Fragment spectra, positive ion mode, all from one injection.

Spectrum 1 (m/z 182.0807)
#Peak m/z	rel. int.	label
182.0805	89	C9H12NO3+ (precursor)
166.0575	6
165.0539	66	C9H9O3+ (loss of NH3)
159.9662	3
147.0427	13	C9H7O2+ (loss of H2O + NH3)
141.9604	2
137.0779	4
136.0747	100	C8H10NO+ (loss of CH2O2)
124.0472	3
123.0428	22	C7H7O2+ (loss of C2H5NO)
119.0487	12	C8H7O+ (loss of CH5NO2)
118.0635	3
95.0482	2	C6H7O+ (loss of C3H5NO2)
91.0535	3	C7H7+ (loss of C2H5NO3)
91.0378	4
Call: Putatively Tyrosine (C9H11NO3, [M+H]+): NC(Cc1ccc(O)cc1)C(=O)O. Elutes at 19 s.

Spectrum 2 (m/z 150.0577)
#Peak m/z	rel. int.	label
150.0577	100	C5H12NO2S+ (precursor)
134.0329	3
133.9898	1
133.0316	35	C5H9O2S+ (loss of NH3)
128.0220	1
127.9982	1
120.9814	1
105.0536	2
104.0519	35	C4H10NS+ (loss of CH2O2)
102.0542	6	C4H8NO2+ (loss of CH4S)
87.0259	2	C4H7S+ (loss of CH5NO2)
84.9603	1
84.0474	1
Call: Methionine, CSCCC(N)C(=O)O; C5H11NO2S, [M+H]+. No standard was run. Likely class: Carboxylic acids and derivatives. Elutes at 20 s.
Structure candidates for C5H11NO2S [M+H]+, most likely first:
- Methionine, CSCCC(N)C(=O)O, p=91%
- not listed, p=9%

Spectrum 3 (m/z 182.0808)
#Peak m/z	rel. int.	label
182.0805	80	C9H12NO3+ (precursor)
177.9798	1
166.0579	6
165.0539	73	C9H9O3+ (loss of NH3)
159.9687	5
148.0469	2
147.0444	12	C9H7O2+ (loss of H2O + NH3)
141.9575	2
137.0777	7
136.0748	100	C8H10NO+ (loss of CH2O2)
124.0472	3
123.0437	29	C7H7O2+ (loss of C2H5NO)
119.0483	14	C8H7O+ (loss of CH5NO2)
97.9675	1
95.0477	3
91.0532	2	C7H7+ (loss of C2H5NO3)
91.0378	2
Call: [M+H]+ of Tyrosine (C9H11NO3); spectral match. NC(Cc1ccc(O)cc1)C(=O)O. Elutes at 20 s.

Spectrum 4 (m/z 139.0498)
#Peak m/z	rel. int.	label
139.0500	100	C6H7N2O2+ (precursor)
125.0240	3
121.0396	24	C6H5N2O+ (loss of H2O)
79.0192	19	C5H3O+ (loss of CH4N2O)
Call: Ion C6H7N2O2+, likely [M+H]+ of C6H6N2O2; structure open. Elutes at 21 s.
Structure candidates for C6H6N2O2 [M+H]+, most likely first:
- Urocanic acid, O=C(O)C=Cc1cnc[nH]1, p=30%
- 2-aminonicotinic acid, Nc1ncccc1C(=O)O, p=8%
- Nicoxamat, O=C(NO)c1cccnc1, p=7%
- not listed, p=55%

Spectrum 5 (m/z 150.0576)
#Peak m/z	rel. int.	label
150.0574	100	C5H12NO2S+ (precursor)
134.0380	2
133.0308	37	C5H9O2S+ (loss of NH3)
132.9792	1
132.9265	1
128.0229	2
124.0503	1
119.0879	1
113.9618	1
105.0494	1
104.9663	1
104.0524	38	C4H10NS+ (loss of CH2O2)
104.0297	1
104.0083	1
102.0540	7	C4H8NO2+ (loss of CH4S)
89.0595	1
87.0258	2	C4H7S+ (loss of CH5NO2)
Call: Methionine, CSCCC(N)C(=O)O; C5H11NO2S, [M+H]+. No standard was run. Likely class: Carboxylic acids and derivatives. Elutes at 21 s.
Structure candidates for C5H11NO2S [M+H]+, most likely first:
- Methionine, CSCCC(N)C(=O)O, p=91%
- not listed, p=9%

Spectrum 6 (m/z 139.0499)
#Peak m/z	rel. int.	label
139.0502	100	C6H7N2O2+ (precursor)
121.0385	33	C6H5N2O+ (loss of H2O)
95.0609	7	C5H7N2+ (loss of CO2)
79.0206	30
Call: Ion C6H7N2O2+, likely [M+H]+ of C6H6N2O2; structure open. Elutes at 23 s.
Structure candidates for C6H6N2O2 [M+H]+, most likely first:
- Urocanic acid, O=C(O)C=Cc1cnc[nH]1, p=33%
- 2-aminonicotinic acid, Nc1ncccc1C(=O)O, p=11%
- 1H-diazepine-4-carboxylic acid, O=C(O)C1=CC=CNN=C1, p=7%
- 1H-1,4-diazepine-6-carboxylic acid, O=C(O)C1=CNC=CN=C1, p=6%
- 4-aminonicotinic acid, Nc1ccncc1C(=O)O, p=4%
- not listed, p=39%

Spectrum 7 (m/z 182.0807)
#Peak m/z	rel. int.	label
182.0809	100	C9H12NO3+ (precursor)
177.9785	11
166.0562	10
165.0535	80	C9H9O3+ (loss of NH3)
161.9809	2
159.9679	35
157.9777	4
148.0419	3
147.0427	5	C9H7O2+ (loss of H2O + NH3)
141.9578	26
139.9624	4
136.0748	62	C8H10NO+ tyrosine immonium
131.9705	2
123.0425	18
120.0516	3
119.0468	14
113.9650	14
97.9682	8
Call: Tyrosine, NC(Cc1ccc(O)cc1)C(=O)O; C9H11NO3, [M+H]+. No standard was run. Likely class: Carboxylic acids and derivatives. Elutes at 38 s.
Structure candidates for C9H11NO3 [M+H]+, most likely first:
- Tyrosine, NC(Cc1ccc(O)cc1)C(=O)O, p=92%
- not listed, p=8%

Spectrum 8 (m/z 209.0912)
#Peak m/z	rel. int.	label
209.0906	100	C10H13N2O3+ (precursor)
198.9508	6
192.0664	81	C10H10NO3+ (loss of NH3)
191.9368	6
181.0050	7
177.9386	8
174.9696	7
163.0075	8
150.0543	6	C8H8NO2+ (loss of C2H5NO)
146.9306	6
146.0587	42	C9H8NO+ (loss of CH5NO2)
143.9983	6
136.0757	15	C8H10NO+ (loss of C2H3NO2)
125.9873	7
121.0430	6
120.0440	7	C7H6NO+ (loss of C3H7NO2)
94.0640	17	C6H8N+ (loss of C4H5NO3)
84.9598	6
Call: The ion is C10H13N2O3+. Elutes at 53 s.

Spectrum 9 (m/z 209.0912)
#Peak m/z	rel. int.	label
209.0916	49	C10H13N2O3+ (precursor)
193.0543	5
192.0640	100	C10H10NO3+ (loss of NH3)
180.9851	10
174.0551	14	C10H8NO2+ (loss of H2O + NH3)
162.9760	6
150.0567	13
149.0567	8
147.0643	6
146.0608	42	C9H8NO+ (loss of CH5NO2)
136.0735	31
120.0442	30	C7H6NO+ from *C(=O)c1ccccc1N
118.0649	9	C8H8N+ (loss of C2H5NO3)
118.0321	6
103.0480	6
94.0656	37	C6H8N+ from *c1ccccc1N
88.0410	5
84.0817	6	C5H10N+ (loss of C5H3NO3)
Call: Kynurenine, Nc1ccccc1C(=O)CC(N)C(=O)O; C10H12N2O3, [M+H]+. No standard was run. Likely class: Organooxygen compounds. Elutes at 59 s.
Structure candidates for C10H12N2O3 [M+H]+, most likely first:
- Kynurenine, Nc1ccccc1C(=O)CC(N)C(=O)O, p=95%
- not listed, p=5%

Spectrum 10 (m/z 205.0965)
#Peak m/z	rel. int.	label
205.0965	36	C11H13N2O2+ (precursor)
189.0734	10
188.0699	100	C11H10NO2+ (loss of NH3)
170.0600	2	C11H8NO+ (loss of H2O + NH3)
159.0915	6	C10H11N2+ (loss of CH2O2)
147.0614	2
146.0597	25	C9H8NO+ (loss of C2H5NO)
144.0799	8	C10H10N+ (loss of CH3NO2)
142.0643	1
132.0797	3	C9H10N+ (loss of C2H3NO2)
130.0640	1
118.0638	5	C8H8N+ (loss of C3H5NO2)
117.0572	1
Call: C11H12N2O2, seen as [M+H]+. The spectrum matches Tryptophan, NC(Cc1c[nH]c2ccccc12)C(=O)O (MSI level 2). The isomer O=C(O)CNCc1c[nH]c2ccccc12 fits about as well. Elutes at 109 s.

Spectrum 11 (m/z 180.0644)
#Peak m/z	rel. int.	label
180.0656	34	C9H10NO3+ (precursor)
157.9739	12
152.0650	5
106.0393	7
105.0327	100	C7H5O+ (loss of C2H5NO2)
97.9907	10
95.0478	11	C6H7O+ (loss of C3H3NO2)
Call: The ion is C9H10NO3+. Likely class: Benzene and substituted derivatives. Elutes at 120 s.

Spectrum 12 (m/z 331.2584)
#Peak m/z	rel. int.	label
331.2586	100	C17H35N2O4+ (precursor)
315.2573	3
314.2337	8	C17H32NO4+ (loss of NH3)
313.2292	2
295.2329	2
268.2266	10	C16H30NO2+ (loss of CH5NO2)
219.1366	5
202.1078	13	C9H16NO4+ (loss of C8H19N)
196.9630	2
159.1116	2	C7H15N2O2+ (loss of C10H20O2)
156.1009	9	C8H14NO2+ (loss of C9H21NO2)
143.0905	5
142.1087	2
142.0855	18	C7H12NO2+ (loss of C10H23NO2)
130.0857	10	C6H12NO2+
85.0851	3
84.0803	14	C5H10N+
83.0836	1
Call: Ion C17H35N2O4+, likely [M+H]+ of C17H34N2O4; structure open. Likely class: Carboxylic acids and derivatives. Elutes at 146 s.

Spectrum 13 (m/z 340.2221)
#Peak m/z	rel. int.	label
340.2243	100	C17H30N3O4+ (precursor)
305.7887	5
295.2201	10
294.2194	44	C16H28N3O2+ (loss of CH2O2)
279.0850	4
228.0970	16	C9H14N3O4+ (loss of C8H16)
205.9986	4
198.0867	5	C8H12N3O3+ (loss of C9H18O)
184.1093	6
183.0956	4
182.0921	33	C8H12N3O2+ (loss of C9H18O2)
166.0962	4	C8H12N3O+ (loss of C9H18O3)
164.0804	14
156.0787	6
124.0854	21
124.0567	4
110.0699	7
83.0609	4	C4H7N2+
Call: Ion C17H30N3O4+, likely [M+H]+ of C17H29N3O4; structure open. Likely class: Carboxylic acids and derivatives. Elutes at 147 s.
Structure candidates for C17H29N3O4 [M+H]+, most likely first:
- CCCCCCCCOC(=O)CCNC(Cc1cnc[nH]1)C(=O)O (in silico), p=20%
- not listed, p=80%

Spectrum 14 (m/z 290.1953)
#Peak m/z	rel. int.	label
290.1967	100	C14H28NO5+ (precursor)
288.2106	5
203.0317	5
178.0711	64	C6H12NO5+ (loss of C8H16)
177.9551	4
171.9903	5
160.0648	4
152.9991	4
149.0253	4
142.0503	4	C6H8NO3+ (loss of C8H20O2)
133.0682	5
132.0646	17	C5H10NO3+ (loss of C9H18O2)
120.0556	5
119.0530	9
118.0493	64	C4H8NO3+ (loss of C10H20O2)
118.0129	7	C3H4NO4+ (loss of C11H24O)
114.0550	7	C5H8NO2+ (loss of C9H20O3)
95.0499	6	C6H7O+ (loss of C8H21NO4)
Call: Ion C14H28NO5+, likely [M+H]+ of C14H27NO5; structure open. Likely class: Carboxylic acids and derivatives. Elutes at 160 s.

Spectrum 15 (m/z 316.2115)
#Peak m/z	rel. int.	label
316.2119	100	C16H30NO5+ (precursor)
270.2068	3	C15H28NO3+ (loss of CH2O2)
205.0878	2
204.0858	19	C8H14NO5+ (loss of C8H16)
159.0814	1
158.0808	8	C7H12NO3+ (loss of C9H18O2)
145.0694	3
144.0648	49	C6H10NO3+ (loss of C10H20O2)
116.0708	3	C5H10NO2+
Call: Ion C16H30NO5+, likely [M+H]+ of C16H29NO5; structure open. Likely class: Carboxylic acids and derivatives. Elutes at 161 s.

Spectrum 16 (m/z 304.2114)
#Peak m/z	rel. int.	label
304.2120	100	C15H30NO5+ (precursor)
289.1758	1
286.2048	1
281.0250	1
258.2051	7	C14H28NO3+ (loss of CH2O2)
193.0913	2
192.0868	24	C7H14NO5+ (loss of C8H16)
175.0737	2
174.0763	11	C7H12NO4+ (loss of C8H18O)
156.0649	2	C7H10NO3+ (loss of C8H20O2)
146.0803	16	C6H12NO3+ (loss of C9H18O2)
133.0666	1
132.0650	21	C5H10NO3+ (loss of C10H20O2)
128.0702	2	C6H10NO2+ (loss of C9H20O3)
114.0538	3	C5H8NO2+ (loss of C10H22O3)
102.0525	1
88.0374	2
86.0595	6	C4H8NO+
Call: Ion C15H30NO5+, likely [M+H]+ of C15H29NO5; structure open. Elutes at 161 s.

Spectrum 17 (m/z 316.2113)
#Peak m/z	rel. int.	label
316.2109	100	C16H30NO5+ (precursor)
271.2154	1
270.2042	3	C15H28NO3+ (loss of CH2O2)
205.0931	1
204.0854	16	C8H14NO5+ (loss of C8H16)
159.0859	1
158.0808	7	C7H12NO3+ (loss of C9H18O2)
146.0697	1
145.0664	2
144.0649	43	C6H10NO3+ (loss of C10H20O2)
143.1220	1
140.0721	1
116.0698	3	C5H10NO2+
Call: Ion C16H30NO5+, likely [M+H]+ of C16H29NO5; structure open. Elutes at 162 s.

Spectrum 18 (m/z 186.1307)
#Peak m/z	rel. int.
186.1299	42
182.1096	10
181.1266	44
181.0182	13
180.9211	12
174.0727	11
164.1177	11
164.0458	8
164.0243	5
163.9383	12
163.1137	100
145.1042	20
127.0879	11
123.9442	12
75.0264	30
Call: Not annotated. Elutes at 162 s.

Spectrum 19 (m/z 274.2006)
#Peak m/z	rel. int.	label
274.2022	100	C14H28NO4+ (precursor)
269.9695	2
250.0921	2
229.9956	5
228.8768	2
222.9453	2
212.0071	2
211.8788	2
162.1630	2
162.0759	36	C6H12NO4+ (loss of C8H16)
144.0662	3	C6H10NO3+ (loss of C8H18O)
137.1344	2
123.1174	2	C9H15+ (loss of C5H13NO4)
116.0707	25	C5H10NO2+ (loss of C9H18O2)
111.0408	3
102.0538	34	C4H8NO2+ (loss of C10H20O2)
98.0557	7
Call: Ion C14H28NO4+, likely [M+H]+ of C14H27NO4; structure open. Likely class: Carboxylic acids and derivatives. Elutes at 164 s.

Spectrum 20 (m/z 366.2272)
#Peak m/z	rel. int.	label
366.2274	100	C20H32NO5+ (precursor)
321.2213	3
320.2220	11	C19H30NO3+ (loss of CH2O2)
255.1045	4
254.1014	22	C12H16NO5+ (loss of C8H16)
209.0986	4
208.0963	23	C11H14NO3+ (loss of C9H18O2)
195.0855	1
194.0803	15	C10H12NO3+ (loss of C10H20O2)
190.0858	3	C11H12NO2+ (loss of C9H20O3)
166.0831	1
166.0592	1
165.0553	5	C9H9O3+
149.0808	2
148.0753	24	C9H10NO+
147.0438	2	C9H7O2+
123.0438	5	C7H7O2+
119.0502	3	C8H7O+
Call: Ion C20H32NO5+, likely [M+H]+ of C20H31NO5; structure open. Elutes at 168 s.

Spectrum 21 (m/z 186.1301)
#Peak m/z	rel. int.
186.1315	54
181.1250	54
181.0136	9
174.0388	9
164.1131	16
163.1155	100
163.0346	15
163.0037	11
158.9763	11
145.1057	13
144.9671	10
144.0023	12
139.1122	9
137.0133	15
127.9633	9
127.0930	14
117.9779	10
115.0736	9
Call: No confident match or formula. Elutes at 169 s.

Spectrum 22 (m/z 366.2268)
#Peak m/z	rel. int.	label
366.2273	100	C20H32NO5+ (precursor)
341.2259	2
320.2209	9	C19H30NO3+ (loss of CH2O2)
307.1758	2
255.1031	4
254.1009	25	C12H16NO5+ (loss of C8H16)
209.0966	3
208.0962	32	C11H14NO3+ (loss of C9H18O2)
195.0820	4
194.0791	15
190.0882	6
165.0543	7	C9H9O3+
149.0783	5
148.0750	37	C9H10NO+
147.0408	2
146.0609	4	C9H8NO+
123.0406	4
119.0484	6	C8H7O+
Call: Ion C20H32NO5+, likely [M+H]+ of C20H31NO5; structure open. Likely class: Carboxylic acids and derivatives. Elutes at 169 s.

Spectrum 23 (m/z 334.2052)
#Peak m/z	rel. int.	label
334.2028	100	C16H32NO4S+ (precursor)
289.2024	3
288.1993	7	C15H30NO2S+ (loss of CH2O2)
269.9971	2
255.0099	2
240.1958	5	C14H26NO2+ (loss of C2H6O2S)
222.0791	26	C8H16NO4S+ (loss of C8H16)
177.0712	4
177.0397	3
176.0734	25	C7H14NO2S+ (loss of C9H18O2)
162.0580	23	C6H12NO2S+ (loss of C10H20O2)
160.0544	2
146.0412	3
133.0293	16	C8H5O2+
128.0699	8	C6H10NO2+
110.0575	3
89.0218	2
88.0386	7	C3H6NO2+
Call: Ion C16H32NO4S+, likely [M+H]+ of C16H31NO4S; structure open. Likely class: Carboxylic acids and derivatives. Elutes at 172 s.

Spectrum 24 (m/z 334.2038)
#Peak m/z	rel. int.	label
334.2044	100	C16H32NO4S+ (precursor)
322.3256	1
314.1963	1
288.1959	3
240.1926	2
223.0783	2
222.0785	23	C8H16NO4S+ (loss of C8H16)
222.0446	1
204.0707	1
177.0764	1
176.0732	18	C7H14NO2S+ (loss of C9H18O2)
163.0660	2
162.0590	11	C6H12NO2S+ (loss of C10H20O2)
159.0626	1
133.0319	8	C5H9O2S+
128.0713	5	C6H10NO2+
114.0559	2	C5H8NO2+
88.0379	4
Call: Ion C16H32NO4S+, likely [M+H]+ of C16H31NO4S; structure open. Likely class: Carboxylic acids and derivatives. Elutes at 173 s.

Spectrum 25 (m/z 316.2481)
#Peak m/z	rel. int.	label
316.2487	100	C17H34NO4+ (precursor)
314.2374	1
293.9177	2
276.0856	1
271.2553	2
270.2417	20	C16H32NO2+ (loss of CH2O2)
205.1327	2
204.1237	40	C9H18NO4+ (loss of C8H16)
159.1230	4
158.1170	53	C8H16NO2+ (loss of C9H18O2)
158.0707	2
145.1061	2
144.1004	19
140.1051	6
123.1172	1
99.0984	2
88.0389	12	C3H6NO2+
80.9502	2
Call: The ion is C17H34NO4+. Likely class: Carboxylic acids and derivatives. Elutes at 179 s.

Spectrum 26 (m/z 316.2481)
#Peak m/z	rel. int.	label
316.2473	100	C17H34NO4+ (precursor)
291.8859	2
284.0092	2
273.2524	3
270.2460	6
236.9658	3
205.1213	6
204.1219	22	C9H18NO4+ (loss of C8H16)
189.1648	3	C14H21+ (loss of C3H13NO4)
159.1178	4
158.1165	30	C8H16NO2+ (loss of C9H18O2)
149.0593	5	C9H9O2+ (loss of C8H25NO2)
144.1008	11	C7H14NO2+ (loss of C10H20O2)
140.1076	7	C8H14NO+ (loss of C9H20O3)
134.0135	2
116.1048	2
88.0713	2
88.0383	7	C3H6NO2+
Call: The ion is C17H34NO4+. Likely class: Carboxylic acids and derivatives. Elutes at 180 s.

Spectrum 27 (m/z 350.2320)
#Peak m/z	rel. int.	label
350.2326	100	C20H32NO4+ (precursor)
305.2314	1
304.2259	8	C19H30NO2+ (loss of CH2O2)
240.1149	1
239.1092	4
238.1072	22	C12H16NO4+ (loss of C8H16)
227.2018	1
194.1072	1
193.1050	3
192.1017	25	C11H14NO2+ (loss of C9H18O2)
179.0901	1
178.0862	19	C10H12NO2+ (loss of C10H20O2)
174.0923	4	C11H12NO+ (loss of C9H20O3)
150.0905	1
133.0838	3
132.0801	25	C9H10N+
130.0642	1
117.0554	1	C5H9O3+
Call: Ion C20H32NO4+, likely [M+H]+ of C20H31NO4; structure open. Likely class: Carboxylic acids and derivatives. Elutes at 183 s.
Structure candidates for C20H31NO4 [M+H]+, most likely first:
- CCCCC(CC)COC(=O)CCNC(Cc1ccccc1)C(=O)O (in silico), p=16%
- not listed, p=84%

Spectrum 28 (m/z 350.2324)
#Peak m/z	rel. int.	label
350.2318	100
348.2244	1
305.2266	1
304.2261	6	C19H30NO2+ (loss of CH2O2)
239.1095	2
238.1061	19	C12H16NO4+ (loss of C8H16)
193.1046	2
192.1024	23	C11H14NO2+ (loss of C9H18O2)
179.0906	2
178.0857	17	C10H12NO2+ (loss of C10H20O2)
174.0917	3	C11H12NO+ (loss of C9H20O3)
150.0902	1	C9H12NO+
133.0846	2
132.0799	19	C9H10N+
131.0700	1
130.0613	3
120.0791	1
117.0558	1
Call: Ion C20H32NO4+, likely [M+H]+ of C20H31NO4; structure open. Likely class: Carboxylic acids and derivatives. Elutes at 184 s.
Structure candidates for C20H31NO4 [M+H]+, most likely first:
- CCCCC(CC)COC(=O)CCNC(Cc1ccccc1)C(=O)O (in silico), p=16%
- not listed, p=84%

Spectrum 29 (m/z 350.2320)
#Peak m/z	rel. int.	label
350.2324	100	C20H32NO4+ (precursor)
330.0217	1
305.2197	2
304.2246	7	C19H30NO2+ (loss of CH2O2)
239.1104	5
238.1064	23	C12H16NO4+ (loss of C8H16)
220.0961	1	C12H14NO3+ (loss of C8H18O)
193.1045	3
192.1022	20	C11H14NO2+ (loss of C9H18O2)
179.0858	1	C14H11+ (loss of C6H21NO4)
178.0862	18	C10H12NO2+ (loss of C10H20O2)
174.0903	2	C11H12NO+ (loss of C9H20O3)
150.0914	2	C9H12NO+
133.0827	2
132.0801	22	C9H10N+
131.0617	1
120.0792	1
117.0528	2
Call: Ion C20H32NO4+, likely [M+H]+ of C20H31NO4; structure open. Elutes at 185 s.
Structure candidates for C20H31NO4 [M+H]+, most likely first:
- CCCCC(CC)COC(=O)CCNC(Cc1ccccc1)C(=O)O (in silico), p=16%
- not listed, p=84%

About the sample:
Organism or sample type: Mus musculus
Mass spectrometer: Bruker impact HD (Q-TOF)
Preparation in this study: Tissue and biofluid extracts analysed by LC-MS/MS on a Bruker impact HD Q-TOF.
Time: embryonic day 17.5
Dataset: Maternal and fetal metabolites during MIA (mouse) E17.5
Repository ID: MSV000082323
